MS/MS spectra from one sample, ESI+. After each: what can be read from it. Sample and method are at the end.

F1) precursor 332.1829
118.0865 (201, C5H12NO2+), 129.1025 (140), 130.0501 (91, C5H8NO3+), 150.0587 (214), 155.0819 (111, C7H11N2O2+), 169.0975 (425, C8H13N2O2+), 173.0924 (152, C7H13N2O3+), 187.1081 (999, C8H15N2O3+), 215.1032 (816, C9H15N2O4+), 233.1138 (644, C9H17N2O5+)
-> Likely formula C14H25N3O6 ([M+H]+, ion C14H26N3O6+). Estimated probability 0.97. tR 75 s.

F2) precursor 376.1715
102.0552 (143, C4H8NO2+), 130.0502 (134, C5H8NO3+), 132.1022 (146, C6H14NO2+), 182.0452 (195, C8H8NO4+), 199.0717 (183, C8H11N2O4+), 217.0824 (999, C8H13N2O5+), 233.1290 (944, C13H17N2O2+), 245.0774 (532, C9H13N2O6+), 261.1240 (244, C14H17N2O3+), 279.1346 (370, C14H19N2O4+)
-> Likely formula C15H25N3O8 ([M+H]+, ion C15H26N3O8+). Estimated probability 0.99. tR 70 s.

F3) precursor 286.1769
116.0708 (999, C5H10NO2+), 127.0868 (422, C6H11N2O+), 132.1022 (73, C6H14NO2+), 143.1182 (467, C7H15N2O+), 155.0818 (523, C7H11N2O2+), 183.1496 (796, C10H19N2O+), 189.1237 (175, C8H17N2O3+), 211.1446 (248, C11H19N2O2+), 229.1552 (121, C11H21N2O3+), 286.1765 (384, C13H24N3O4+ (precursor))
-> Likely formula C13H23N3O4 ([M+H]+, ion C13H24N3O4+). Likely class: Polypeptides. Estimated probability 0.90. tR 88 s.
Ranked candidates for C13H23N3O4 [M+H]+: Gly-Pro-Ile, CCC(C)C(NC(=O)C1CCCN1C(=O)CN)C(=O)O 20%; Gly-Pro-Leu, CC(C)CC(NC(=O)C1CCCN1C(=O)CN)C(=O)O 17%; none of these 63%

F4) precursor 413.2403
126.0552 (122, C6H8NO2+), 195.1132 (105, C10H15N2O2+), 199.1081 (297, C9H15N2O3+), 213.1238 (154, C10H17N2O3+), 214.1273 (111), 219.1344 (226, C9H19N2O4+), 296.1613 (95, C14H22N3O4+), 314.1716 (213, C14H24N3O5+), 316.1874 (619, C14H26N3O5+), 413.2398 (999, C19H33N4O6+ (precursor))
-> Likely formula C19H32N4O6 ([M+H]+, ion C19H33N4O6+). Estimated probability 1.00. tR 86 s.
Ranked candidates for C19H32N4O6 [M+H]+: CC(C)C(NC(=O)C(NC(=O)C1CCCN1C(=O)C1CCCN1)C(C)O)C(=O)O (in silico) 20%; none of these 80%

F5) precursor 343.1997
141.1025 (163, C7H13N2O+), 155.0818 (240, C7H11N2O2+), 185.0924 (216, C8H13N2O3+), 200.1398 (183, C9H18N3O2+), 211.1082 (999, C10H15N2O3+), 212.1033 (313, C9H14N3O3+), 229.1552 (295, C11H21N2O3+), 267.1344 (208, C13H19N2O4+), 309.1451 (287), 343.1983 (214, C15H27N4O5+ (precursor))
-> Likely formula C15H26N4O5 ([M+H]+, ion C15H27N4O5+). Estimated probability 0.94. tR 83 s.

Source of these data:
Source: Pseudomonas sp. GM21
Acquired on: Q Exactive
Run details: extract: methanol-water (1:1); medium: R2A; method: C18 reverse phase, positive mode, Q Exactive; material: culture supernatant; strain: Pseudomonas sp. GM21
Title: Populus trees 153 microbial isolates
Keywords: Populus tree, Plant-microbiome
